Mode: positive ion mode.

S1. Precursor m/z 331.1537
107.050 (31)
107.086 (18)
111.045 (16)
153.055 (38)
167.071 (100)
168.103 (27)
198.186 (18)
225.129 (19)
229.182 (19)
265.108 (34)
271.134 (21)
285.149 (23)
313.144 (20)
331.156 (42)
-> Fragments: 265.108 C14H17O5+, 167.071 C9H11O3+, 153.055 C8H9O3+. The ion is C19H23O5+. (p = 1.00). It comes off at 7.2 min.

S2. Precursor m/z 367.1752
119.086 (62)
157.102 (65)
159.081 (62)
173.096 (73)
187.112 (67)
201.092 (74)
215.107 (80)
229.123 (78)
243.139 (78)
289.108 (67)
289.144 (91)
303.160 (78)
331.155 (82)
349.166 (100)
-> The ion is C19H27O7+. (p = 1.00). It comes off at 7.2 min.

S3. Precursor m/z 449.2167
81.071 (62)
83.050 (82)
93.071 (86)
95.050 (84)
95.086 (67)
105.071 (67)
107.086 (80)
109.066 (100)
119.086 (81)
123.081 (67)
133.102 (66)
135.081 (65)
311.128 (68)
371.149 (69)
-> C24H33O8+; most likely C24H32O8 as [M+H]+. No structure assigned. (p = 0.90). It comes off at 7.3 min.

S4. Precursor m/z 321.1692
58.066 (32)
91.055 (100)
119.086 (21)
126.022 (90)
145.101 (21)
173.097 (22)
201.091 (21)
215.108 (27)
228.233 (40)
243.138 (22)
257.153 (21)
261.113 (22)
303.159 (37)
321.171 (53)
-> Main product ions: 261.113 C15H17O4+, 243.138 C16H19O2+, 215.108 C14H15O2+, 201.091 C13H13O2+, 173.097 C12H13O+, 91.055 C7H7+. C18H25O5+; most likely C18H24O5 as [M+H]+. No structure assigned. (p = 0.95). It comes off at 7.3 min.

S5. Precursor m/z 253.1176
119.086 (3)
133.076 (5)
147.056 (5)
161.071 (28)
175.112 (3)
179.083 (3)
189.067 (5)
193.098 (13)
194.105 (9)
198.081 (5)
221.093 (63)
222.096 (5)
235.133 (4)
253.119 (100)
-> Fragment formulas: 221.093 C11H13N2O3+, 193.098 C10H13N2O2+, 161.071 C9H9N2O+. C12H17N2O4+; most likely C12H16N2O4 as [M+H]+. No structure assigned. (p = 0.96). It comes off at 7.3 min.
Possible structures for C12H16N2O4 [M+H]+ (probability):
11% methyl 3-[5-(3-methoxy-3-oxopropyl)pyrazin-2-yl]propanoate, COC(=O)CCc1cnc(CCC(=O)OC)cn1
89% none of these

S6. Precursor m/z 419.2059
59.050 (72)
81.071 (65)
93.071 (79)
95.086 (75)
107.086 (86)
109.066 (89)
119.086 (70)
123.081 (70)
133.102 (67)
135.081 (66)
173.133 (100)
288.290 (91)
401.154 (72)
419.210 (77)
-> The ion is C23H31O7+. (p = 0.98). It comes off at 7.3 min.

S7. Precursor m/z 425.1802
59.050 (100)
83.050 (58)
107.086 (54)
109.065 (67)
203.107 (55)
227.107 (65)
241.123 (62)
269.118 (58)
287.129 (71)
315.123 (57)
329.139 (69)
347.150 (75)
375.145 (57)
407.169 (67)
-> The ion is C21H29O9+. (p = 0.99). It comes off at 7.3 min.

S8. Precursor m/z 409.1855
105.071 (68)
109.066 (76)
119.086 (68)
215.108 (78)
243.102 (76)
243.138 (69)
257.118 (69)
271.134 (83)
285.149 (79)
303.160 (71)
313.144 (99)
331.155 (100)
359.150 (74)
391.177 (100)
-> C21H29O8+; most likely C21H28O8 as [M+H]+. No structure assigned. (p = 0.91). It comes off at 7.3 min.

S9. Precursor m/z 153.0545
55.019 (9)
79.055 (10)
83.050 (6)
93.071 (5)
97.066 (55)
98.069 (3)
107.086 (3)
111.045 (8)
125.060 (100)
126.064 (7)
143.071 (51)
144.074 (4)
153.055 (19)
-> The ion is C8H9O3+. (p = 1.00). It comes off at 7.3 min.

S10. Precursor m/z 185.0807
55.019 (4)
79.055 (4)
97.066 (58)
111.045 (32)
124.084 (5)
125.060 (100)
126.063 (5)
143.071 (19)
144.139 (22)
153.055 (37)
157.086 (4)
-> Fragments: 157.086 C8H13O3+, 153.055 C8H9O3+, 143.071 C7H11O3+, 125.060 C7H9O2+, 111.045 C6H7O2+, 97.066 C6H9O+. The ion is C9H13O4+. (p = 1.00). It comes off at 7.3 min.

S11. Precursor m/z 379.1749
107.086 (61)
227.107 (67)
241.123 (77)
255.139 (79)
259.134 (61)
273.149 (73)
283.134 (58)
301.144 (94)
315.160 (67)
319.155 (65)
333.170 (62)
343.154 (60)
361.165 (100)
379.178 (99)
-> C20H27O7+; most likely C20H26O7 as [M+H]+. No structure assigned. (p = 0.88). It comes off at 7.4 min.

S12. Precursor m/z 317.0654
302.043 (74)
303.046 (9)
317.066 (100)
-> The ion is C16H13O7+. (p = 1.00). It comes off at 7.4 min.

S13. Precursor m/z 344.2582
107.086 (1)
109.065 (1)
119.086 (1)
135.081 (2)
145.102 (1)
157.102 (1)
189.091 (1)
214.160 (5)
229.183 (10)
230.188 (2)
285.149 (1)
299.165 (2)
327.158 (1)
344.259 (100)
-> The ion is C22H34NO2+. (p = 0.99). It comes off at 7.4 min.

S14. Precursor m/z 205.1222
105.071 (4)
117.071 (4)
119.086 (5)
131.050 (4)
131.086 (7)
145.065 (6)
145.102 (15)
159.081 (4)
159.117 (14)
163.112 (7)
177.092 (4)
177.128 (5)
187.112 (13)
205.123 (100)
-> Fragment formulas: 187.112 C13H15O+, 163.112 C11H15O+, 159.117 C12H15+. The ion is C13H17O2+. (p = 1.00). It comes off at 7.5 min.

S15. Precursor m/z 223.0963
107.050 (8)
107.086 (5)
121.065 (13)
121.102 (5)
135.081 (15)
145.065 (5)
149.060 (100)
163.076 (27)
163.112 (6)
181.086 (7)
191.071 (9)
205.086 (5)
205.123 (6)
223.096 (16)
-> The ion is C12H15O4+. (p = 1.00). It comes off at 7.5 min.

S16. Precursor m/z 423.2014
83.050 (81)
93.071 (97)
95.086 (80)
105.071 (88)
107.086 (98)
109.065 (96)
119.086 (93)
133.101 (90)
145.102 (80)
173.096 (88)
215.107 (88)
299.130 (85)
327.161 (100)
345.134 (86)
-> Main product ions: 327.161 C20H23O4+, 107.086 C8H11+, 93.071 C7H9+. C22H31O8+; most likely C22H30O8 as [M+H]+. No structure assigned. (p = 0.93). It comes off at 7.5 min.

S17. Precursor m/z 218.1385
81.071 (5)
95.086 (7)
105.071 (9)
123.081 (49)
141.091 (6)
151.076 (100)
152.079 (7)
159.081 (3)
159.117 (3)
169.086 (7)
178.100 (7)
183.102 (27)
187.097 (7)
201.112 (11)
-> The ion is C10H20NO4+. (p = 1.00). It comes off at 7.6 min.

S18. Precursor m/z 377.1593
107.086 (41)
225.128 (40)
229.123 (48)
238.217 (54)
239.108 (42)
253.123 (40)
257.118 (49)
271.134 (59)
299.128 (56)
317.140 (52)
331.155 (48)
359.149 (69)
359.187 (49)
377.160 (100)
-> The ion is C20H25O7+. (p = 1.00). It comes off at 7.6 min.

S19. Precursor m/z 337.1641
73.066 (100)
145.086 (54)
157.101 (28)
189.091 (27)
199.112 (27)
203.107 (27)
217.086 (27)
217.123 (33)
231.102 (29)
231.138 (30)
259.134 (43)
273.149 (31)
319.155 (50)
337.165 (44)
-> C18H25O6+; most likely C18H24O6 as [M+H]+. No structure assigned. (p = 0.87). It comes off at 7.6 min.

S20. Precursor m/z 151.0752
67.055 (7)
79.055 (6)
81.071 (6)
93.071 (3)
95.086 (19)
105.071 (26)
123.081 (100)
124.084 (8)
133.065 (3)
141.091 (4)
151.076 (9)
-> The ion is C9H11O2+. (p = 1.00). It comes off at 7.6 min.

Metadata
Listed for the study as a whole: Synechococcus, environmental samples
Acquired on: Q Exactive
This injection: material: marine DOM; method: Pos mode, MS2
Title: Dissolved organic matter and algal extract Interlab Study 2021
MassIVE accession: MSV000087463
